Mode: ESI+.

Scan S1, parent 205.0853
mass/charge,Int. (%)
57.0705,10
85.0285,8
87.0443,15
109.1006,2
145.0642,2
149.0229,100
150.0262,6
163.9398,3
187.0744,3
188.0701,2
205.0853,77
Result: Composition C12H13O3+; not identified further. Estimated probability 1.00. Retention 8.4 min.
Assigned peaks: 57.0705: C4H9+ | 85.0285: C4H5O2+ | 87.0443: C4H7O2+ | 149.0229: C8H5O3+ | 205.0853: C12H13O3+ (precursor)

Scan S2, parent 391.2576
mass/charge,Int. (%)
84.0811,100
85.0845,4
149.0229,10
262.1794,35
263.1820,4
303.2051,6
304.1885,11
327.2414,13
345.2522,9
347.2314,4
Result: Composition C22H35N2O4+; not identified further. Estimated probability 0.96. Retention 8.3 min.
Assigned peaks: 84.0811: C5H10N+ | 149.0229: C8H5O3+ | 262.1794: C16H24NO2+ | 303.2051: C18H27N2O2+ | 327.2414: C21H31N2O+ | 345.2522: C21H33N2O2+

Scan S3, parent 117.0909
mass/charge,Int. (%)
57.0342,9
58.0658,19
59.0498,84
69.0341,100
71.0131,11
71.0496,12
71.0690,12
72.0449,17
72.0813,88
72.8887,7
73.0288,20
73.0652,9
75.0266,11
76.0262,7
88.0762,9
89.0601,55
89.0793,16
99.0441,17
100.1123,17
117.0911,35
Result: Composition C6H13O2+; not identified further. Estimated probability 0.97. Retention 8.6 min.
Assigned peaks: 57.0342: C3H5O+ | 59.0498: C3H7O+ | 69.0341: C4H5O+ | 71.0496: C4H7O+ | 73.0288: C3H5O2+ | 73.0652: C4H9O+ | 89.0601: C4H9O2+ | 117.0911: C6H13O2+ (precursor)

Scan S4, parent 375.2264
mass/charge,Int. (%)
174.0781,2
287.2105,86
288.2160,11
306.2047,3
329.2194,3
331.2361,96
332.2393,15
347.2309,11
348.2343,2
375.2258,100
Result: Unknown. Retention 8.3 min.

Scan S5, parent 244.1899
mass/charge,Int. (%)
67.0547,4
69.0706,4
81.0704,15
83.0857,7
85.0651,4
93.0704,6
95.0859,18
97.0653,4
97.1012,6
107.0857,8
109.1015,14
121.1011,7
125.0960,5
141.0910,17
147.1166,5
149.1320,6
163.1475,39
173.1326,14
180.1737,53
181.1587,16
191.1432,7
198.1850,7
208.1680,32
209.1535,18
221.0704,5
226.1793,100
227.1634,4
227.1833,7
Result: Likely formula C13H25NO3 ([M+H]+, ion C13H26NO3+). Class: Fatty Acyls. Estimated probability 0.95. Retention 8.6 min.
Possible structures for C13H25NO3 [M+H]+ (probability): 13-amino-13-oxotridecanoic acid, NC(=O)CCCCCCCCCCCC(=O)O (in silico) (21%) | other (79%)
Assigned peaks: 67.0547: C5H7+ | 69.0706: C5H9+ | 81.0704: C6H9+ | 83.0857: C6H11+ | 85.0651: C5H9O+ | 93.0704: C7H9+ | 95.0859: C7H11+ | 97.0653: C6H9O+ | 97.1012: C7H13+ | 107.0857: C8H11+ | 109.1015: C8H13+ | 121.1011: C9H13+ | 125.0960: C8H13O+ | 141.0910: C8H13O2+ | 147.1166: C11H15+ | 149.1320: C11H17+ | 163.1475: C12H19+ | 173.1326: C13H17+ | 180.1737: C12H22N+ | 181.1587: C12H21O+ | 191.1432: C13H19O+ | 198.1850: C12H24NO+ | 209.1535: C13H21O2+ | 226.1793: C13H24NO2+ | 227.1634: C13H23O3+

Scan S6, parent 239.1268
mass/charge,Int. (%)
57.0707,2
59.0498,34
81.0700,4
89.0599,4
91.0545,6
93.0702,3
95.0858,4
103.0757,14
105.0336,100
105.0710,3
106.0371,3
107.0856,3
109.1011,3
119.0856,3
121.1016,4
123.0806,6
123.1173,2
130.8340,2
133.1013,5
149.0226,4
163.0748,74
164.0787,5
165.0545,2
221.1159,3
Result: Likely formula C13H18O4 ([M+H]+, ion C13H19O4+). Estimated probability 0.98. Retention 8.4 min.
Possible structures for C13H18O4 [M+H]+ (probability): 2-[2-(2-methoxyethoxy)ethoxy]-1-phenylethanone, COCCOCCOCC(=O)c1ccccc1 (14%) | 1-(2-hydroxypropoxy)propan-2-yl benzoate, CC(O)COCC(C)OC(=O)c1ccccc1 (9%) | other (77%)
Assigned peaks: 59.0498: C3H7O+ | 89.0599: C4H9O2+ | 91.0545: C7H7+ | 95.0858: C7H11+ | 103.0757: C5H11O2+ | 105.0336: C7H5O+ | 123.0806: C8H11O+ | 133.1013: C10H13+ | 163.0748: C10H11O2+

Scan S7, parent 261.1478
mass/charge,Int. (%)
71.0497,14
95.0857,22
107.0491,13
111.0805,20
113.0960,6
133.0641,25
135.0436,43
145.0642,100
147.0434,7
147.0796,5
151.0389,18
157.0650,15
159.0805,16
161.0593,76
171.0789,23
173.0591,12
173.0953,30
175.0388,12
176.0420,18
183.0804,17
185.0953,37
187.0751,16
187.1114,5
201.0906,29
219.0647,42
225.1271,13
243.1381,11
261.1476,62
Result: Composition C16H21O3+; not identified further. Estimated probability 1.00. Retention 8.4 min.
Assigned peaks: 71.0497: C4H7O+ | 95.0857: C7H11+ | 107.0491: C7H7O+ | 111.0805: C7H11O+ | 113.0960: C7H13O+ | 133.0641: C9H9O+ | 135.0436: C8H7O2+ | 145.0642: C10H9O+ | 147.0434: C9H7O2+ | 147.0796: C10H11O+ | 151.0389: C8H7O3+ | 157.0650: C11H9O+ | 159.0805: C11H11O+ | 161.0593: C10H9O2+ | 173.0591: C11H9O2+ | 173.0953: C12H13O+ | 175.0388: C10H7O3+ | 183.0804: C13H11O+ | 185.0953: C13H13O+ | 187.0751: C12H11O2+ | 187.1114: C13H15O+ | 201.0906: C13H13O2+ | 225.1271: C16H17O+ | 243.1381: C16H19O2+ | 261.1476: C16H21O3+ (precursor)

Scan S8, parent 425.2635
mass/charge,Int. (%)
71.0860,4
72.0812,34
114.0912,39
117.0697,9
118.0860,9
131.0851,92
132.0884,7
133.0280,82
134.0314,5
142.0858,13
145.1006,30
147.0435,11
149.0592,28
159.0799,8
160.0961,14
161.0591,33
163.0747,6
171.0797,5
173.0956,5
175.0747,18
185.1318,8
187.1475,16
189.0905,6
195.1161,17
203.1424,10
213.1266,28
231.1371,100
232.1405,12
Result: C22H33NO6, [M+NH4]+: Berkedrimane B or an isomer (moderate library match). CC(=O)NC(C(=O)OC1CCC(C)(C)C2CC=C3C(=O)OCC3(O)C12C)C(C)C. Compound class: Organoheterocyclic compounds / Naphthofurans. Retention 8.6 min.
Assigned peaks: 71.0860: C5H11+ | 72.0812: C4H10N+ | 114.0912: C6H12NO+ | 117.0697: C9H9+ | 118.0860: C5H12NO2+ | 131.0851: C10H11+ | 133.0280: C8H5O2+ | 142.0858: C7H12NO2+ | 145.1006: C11H13+ | 147.0435: C9H7O2+ | 149.0592: C9H9O2+ | 159.0799: C11H11O+ | 160.0961: C7H14NO3+ | 161.0591: C10H9O2+ | 163.0747: C10H11O2+ | 171.0797: C12H11O+ | 175.0747: C11H11O2+ | 185.1318: C14H17+ | 187.1475: C14H19+ | 189.0905: C12H13O2+ | 195.1161: C15H15+ | 213.1266: C15H17O+ | 231.1371: C15H19O2+

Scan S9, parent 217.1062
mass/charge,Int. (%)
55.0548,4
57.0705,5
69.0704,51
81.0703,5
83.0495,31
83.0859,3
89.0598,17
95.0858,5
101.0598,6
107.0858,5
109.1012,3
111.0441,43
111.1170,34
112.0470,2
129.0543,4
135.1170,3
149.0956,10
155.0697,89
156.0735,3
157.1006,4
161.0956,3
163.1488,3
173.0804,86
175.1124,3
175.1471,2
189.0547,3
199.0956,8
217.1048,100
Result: No confident match or formula. Retention 8.6 min.

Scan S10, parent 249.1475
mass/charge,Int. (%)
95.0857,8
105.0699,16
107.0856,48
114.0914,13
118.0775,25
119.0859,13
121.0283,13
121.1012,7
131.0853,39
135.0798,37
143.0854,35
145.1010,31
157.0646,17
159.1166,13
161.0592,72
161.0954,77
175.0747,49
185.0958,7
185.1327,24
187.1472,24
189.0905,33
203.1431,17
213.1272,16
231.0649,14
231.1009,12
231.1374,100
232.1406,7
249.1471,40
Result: Composition C15H21O3+; not identified further. Possibly formed in the source. Estimated probability 1.00. Retention 8.4 min.
Assigned peaks: 95.0857: C7H11+ | 105.0699: C8H9+ | 107.0856: C8H11+ | 118.0775: C9H10+• | 119.0859: C9H11+ | 121.0283: C7H5O2+ | 121.1012: C9H13+ | 131.0853: C10H11+ | 135.0798: C9H11O+ | 143.0854: C11H11+ | 145.1010: C11H13+ | 159.1166: C12H15+ | 161.0592: C10H9O2+ | 161.0954: C11H13O+ | 175.0747: C11H11O2+ | 185.0958: C13H13O+ | 185.1327: C14H17+ | 187.1472: C14H19+ | 189.0905: C12H13O2+ | 203.1431: C14H19O+ | 213.1272: C15H17O+ | 231.1374: C15H19O2+ | 249.1471: C15H21O3+ (precursor)

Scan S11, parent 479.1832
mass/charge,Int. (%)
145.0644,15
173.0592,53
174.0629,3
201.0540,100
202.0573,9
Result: Unassigned. Retention 8.3 min.

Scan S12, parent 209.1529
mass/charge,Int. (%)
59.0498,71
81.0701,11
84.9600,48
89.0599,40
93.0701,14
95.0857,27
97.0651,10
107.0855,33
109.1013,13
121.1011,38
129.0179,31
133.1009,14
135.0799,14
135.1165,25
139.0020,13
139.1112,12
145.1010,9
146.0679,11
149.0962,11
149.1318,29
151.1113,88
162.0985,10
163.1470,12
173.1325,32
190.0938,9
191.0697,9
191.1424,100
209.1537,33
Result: Composition C13H21O2+; not identified further. Estimated probability 1.00. Retention 8.5 min.
Assigned peaks: 59.0498: C3H7O+ | 81.0701: C6H9+ | 93.0701: C7H9+ | 95.0857: C7H11+ | 97.0651: C6H9O+ | 107.0855: C8H11+ | 109.1013: C8H13+ | 121.1011: C9H13+ | 133.1009: C10H13+ | 135.0799: C9H11O+ | 135.1165: C10H15+ | 139.1112: C9H15O+ | 145.1010: C11H13+ | 149.0962: C10H13O+ | 149.1318: C11H17+ | 151.1113: C10H15O+ | 173.1325: C13H17+ | 191.1424: C13H19O+ | 209.1537: C13H21O2+ (precursor)

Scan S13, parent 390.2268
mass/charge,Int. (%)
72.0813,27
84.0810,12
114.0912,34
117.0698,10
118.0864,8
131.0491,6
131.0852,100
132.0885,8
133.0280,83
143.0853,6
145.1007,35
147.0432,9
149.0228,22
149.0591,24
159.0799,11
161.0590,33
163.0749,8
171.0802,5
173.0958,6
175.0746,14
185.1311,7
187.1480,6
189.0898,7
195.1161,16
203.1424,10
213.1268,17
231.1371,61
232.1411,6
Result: Composition C22H32NO5+; not identified further. Class: Naphthofurans. Estimated probability 1.00. Retention 8.6 min.
Assigned peaks: 72.0813: C4H10N+ | 84.0810: C5H10N+ | 114.0912: C6H12NO+ | 117.0698: C9H9+ | 118.0864: C5H12NO2+ | 131.0491: C9H7O+ | 131.0852: C10H11+ | 133.0280: C8H5O2+ | 143.0853: C11H11+ | 145.1007: C11H13+ | 147.0432: C9H7O2+ | 149.0228: C8H5O3+ | 149.0591: C9H9O2+ | 159.0799: C11H11O+ | 161.0590: C10H9O2+ | 163.0749: C10H11O2+ | 171.0802: C12H11O+ | 173.0958: C12H13O+ | 175.0746: C11H11O2+ | 187.1480: C14H19+ | 195.1161: C15H15+ | 203.1424: C14H19O+ | 213.1268: C15H17O+ | 231.1371: C15H19O2+

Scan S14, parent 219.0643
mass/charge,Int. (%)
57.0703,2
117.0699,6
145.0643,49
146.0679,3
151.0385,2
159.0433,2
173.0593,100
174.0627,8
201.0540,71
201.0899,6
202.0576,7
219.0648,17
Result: Composition C12H11O4+; not identified further. Estimated probability 1.00. Retention 8.5 min.
Assigned peaks: 117.0699: C9H9+ | 145.0643: C10H9O+ | 173.0593: C11H9O2+ | 201.0540: C12H9O3+ | 219.0648: C12H11O4+ (precursor)

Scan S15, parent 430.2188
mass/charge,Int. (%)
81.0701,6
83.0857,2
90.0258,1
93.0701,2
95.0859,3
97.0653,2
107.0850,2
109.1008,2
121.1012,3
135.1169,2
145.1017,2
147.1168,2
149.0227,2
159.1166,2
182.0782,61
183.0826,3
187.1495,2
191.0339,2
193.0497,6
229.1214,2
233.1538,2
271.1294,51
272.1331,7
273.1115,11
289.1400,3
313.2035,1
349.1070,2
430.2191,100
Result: Formula C22H33NO6, ion [M+Na]+. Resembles Berkedrimane B (CC(=O)NC(C(=O)OC1CCC(C)(C)C2CC=C3C(=O)OCC3(O)C12C)C(C)C) but not peak for peak; possibly an isomer. Class: Organoheterocyclic compounds > Naphthofurans. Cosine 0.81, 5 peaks. Retention 8.5 min.
Assigned peaks: 182.0782: C7H13NNaO3+ | 271.1294: C15H20NaO3+ | 289.1400: C15H22NaO4+ | 430.2191: C22H33NNaO6+ (precursor)

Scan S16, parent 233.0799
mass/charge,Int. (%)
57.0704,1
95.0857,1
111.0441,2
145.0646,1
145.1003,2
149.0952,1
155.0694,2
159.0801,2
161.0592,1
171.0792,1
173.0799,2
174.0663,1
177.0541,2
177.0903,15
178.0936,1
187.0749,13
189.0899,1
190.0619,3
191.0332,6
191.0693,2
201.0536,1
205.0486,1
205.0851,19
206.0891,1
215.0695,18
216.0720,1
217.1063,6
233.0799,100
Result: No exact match. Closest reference: a known compound, Cc1oc(=O)c2c(O)cc(O)c(C=O)c2c1C ([M+H]+ 235.0601), shifted by -1.9793 (+CH2 -O). Likely C13H12O4, observed as [M+H]+. Treat the relationship as a lead only. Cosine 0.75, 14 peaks. Retention 8.4 min.
Assigned peaks: 145.0646: C10H9O+ | 149.0952: C10H13O+ | 159.0801: C11H11O+ | 161.0592: C10H9O2+ | 177.0541: C10H9O3+ | 177.0903: C11H13O2+ | 187.0749: C12H11O2+ | 189.0899: C12H13O2+ | 190.0619: C11H10O3+• | 191.0332: C10H7O4+ | 191.0693: C11H11O3+ | 205.0851: C12H13O3+ | 215.0695: C13H11O3+ | 233.0799: C13H13O4+ (precursor)

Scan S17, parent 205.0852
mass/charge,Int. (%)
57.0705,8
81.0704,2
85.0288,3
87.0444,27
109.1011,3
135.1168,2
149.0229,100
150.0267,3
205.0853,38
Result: Composition C12H13O3+; not identified further. Estimated probability 1.00. Retention 8.6 min.
Assigned peaks: 57.0705: C4H9+ | 87.0444: C4H7O2+ | 149.0229: C8H5O3+ | 205.0853: C12H13O3+ (precursor)

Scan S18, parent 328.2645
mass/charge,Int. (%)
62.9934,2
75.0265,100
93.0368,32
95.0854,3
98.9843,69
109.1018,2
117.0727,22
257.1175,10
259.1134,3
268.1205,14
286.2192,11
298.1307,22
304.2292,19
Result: Not annotated. Retention 8.6 min.

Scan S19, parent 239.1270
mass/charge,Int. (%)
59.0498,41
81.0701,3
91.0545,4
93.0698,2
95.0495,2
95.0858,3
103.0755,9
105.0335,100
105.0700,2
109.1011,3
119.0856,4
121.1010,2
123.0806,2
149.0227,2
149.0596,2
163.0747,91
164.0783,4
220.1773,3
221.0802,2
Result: Likely formula C13H18O4 ([M+H]+, ion C13H19O4+). Estimated probability 0.98. Retention 8.6 min.
Possible structures for C13H18O4 [M+H]+ (probability): 2-[2-(2-methoxyethoxy)ethoxy]-1-phenylethanone, COCCOCCOCC(=O)c1ccccc1 (14%) | 1-(2-hydroxypropoxy)propan-2-yl benzoate, CC(O)COCC(C)OC(=O)c1ccccc1 (9%) | other (77%)
Assigned peaks: 59.0498: C3H7O+ | 103.0755: C5H11O2+ | 105.0335: C7H5O+ | 163.0747: C10H11O2+

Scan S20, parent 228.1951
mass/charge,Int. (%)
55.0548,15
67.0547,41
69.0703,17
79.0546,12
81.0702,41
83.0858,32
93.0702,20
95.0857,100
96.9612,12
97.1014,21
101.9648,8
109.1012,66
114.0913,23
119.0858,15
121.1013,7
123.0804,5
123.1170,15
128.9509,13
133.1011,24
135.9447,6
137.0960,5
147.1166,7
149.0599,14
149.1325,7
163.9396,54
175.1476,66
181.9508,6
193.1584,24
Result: Composition C13H26NO2+; not identified further. Class: Fatty Acyls. Estimated probability 1.00. Retention 8.6 min.
Assigned peaks: 55.0548: C4H7+ | 67.0547: C5H7+ | 69.0703: C5H9+ | 79.0546: C6H7+ | 81.0702: C6H9+ | 83.0858: C6H11+ | 93.0702: C7H9+ | 95.0857: C7H11+ | 97.1014: C7H13+ | 109.1012: C8H13+ | 114.0913: C6H12NO+ | 119.0858: C9H11+ | 121.1013: C9H13+ | 123.0804: C8H11O+ | 123.1170: C9H15+ | 133.1011: C10H13+ | 147.1166: C11H15+ | 149.1325: C11H17+ | 175.1476: C13H19+ | 193.1584: C13H21O+

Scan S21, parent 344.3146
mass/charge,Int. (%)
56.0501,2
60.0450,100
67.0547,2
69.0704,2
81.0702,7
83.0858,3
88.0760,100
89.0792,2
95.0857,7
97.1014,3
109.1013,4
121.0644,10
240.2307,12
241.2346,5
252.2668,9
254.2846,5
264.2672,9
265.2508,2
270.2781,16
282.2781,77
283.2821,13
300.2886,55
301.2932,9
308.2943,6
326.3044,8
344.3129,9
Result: Likely formula C20H41NO3 ([M+H]+, ion C20H42NO3+). Estimated probability 0.70. Retention 8.4 min.
Possible structures for C20H41NO3 [M+H]+ (probability): 4-(hydroxymethyl)-2-methyl-6-tetradecyl-1,3-oxazinan-5-ol, CCCCCCCCCCCCCCC1OC(C)NC(CO)C1O (39%) | other (61%)
Assigned peaks: 60.0450: C2H6NO+ | 81.0702: C6H9+ | 88.0760: C4H10NO+ | 95.0857: C7H11+ | 121.0644: C8H9O+ | 254.2846: C17H36N+ | 270.2781: C17H36NO+ | 282.2781: C18H36NO+ | 300.2886: C18H38NO2+ | 308.2943: C20H38NO+ | 326.3044: C20H40NO2+ | 344.3129: C20H42NO3+ (precursor)

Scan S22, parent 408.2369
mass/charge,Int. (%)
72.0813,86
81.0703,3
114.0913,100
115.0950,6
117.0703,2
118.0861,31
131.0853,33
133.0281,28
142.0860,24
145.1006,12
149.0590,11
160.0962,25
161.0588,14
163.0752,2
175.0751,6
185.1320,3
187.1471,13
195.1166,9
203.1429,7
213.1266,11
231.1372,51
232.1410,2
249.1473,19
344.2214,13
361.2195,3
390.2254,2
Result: Likely formula C22H33NO6 ([M+H]+, ion C22H34NO6+). Class: Naphthofurans. Estimated probability 0.95. Retention 8.5 min.
Possible structures for C22H33NO6 [M+H]+ (probability): Berkedrimane B, CC(=O)NC(C(=O)OC1CCC(C)(C)C2CC=C3C(=O)OCC3(O)C12C)C(C)C (19%) | Minioluteumide E, CC(=O)NC(C(=O)OC1CC2C(C)(C)CCC(O)C2(C)C2=C1C(=O)OC2)C(C)C (3%) | other (78%)
Assigned peaks: 72.0813: C4H10N+ | 114.0913: C6H12NO+ | 118.0861: C5H12NO2+ | 131.0853: C10H11+ | 133.0281: C8H5O2+ | 142.0860: C7H12NO2+ | 145.1006: C11H13+ | 149.0590: C9H9O2+ | 160.0962: C7H14NO3+ | 161.0588: C10H9O2+ | 175.0751: C11H11O2+ | 187.1471: C14H19+ | 195.1166: C15H15+ | 203.1429: C14H19O+ | 213.1266: C15H17O+ | 231.1372: C15H19O2+ | 249.1473: C15H21O3+ | 344.2214: C21H30NO3+

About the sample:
Organisms in the study include: Bacteria, Fungi
Acquired on: Q Exactive Plus
Study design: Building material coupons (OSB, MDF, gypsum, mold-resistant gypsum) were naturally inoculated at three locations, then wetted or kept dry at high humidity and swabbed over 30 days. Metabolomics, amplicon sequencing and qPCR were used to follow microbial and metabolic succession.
Material: building material coupon swab
Setting: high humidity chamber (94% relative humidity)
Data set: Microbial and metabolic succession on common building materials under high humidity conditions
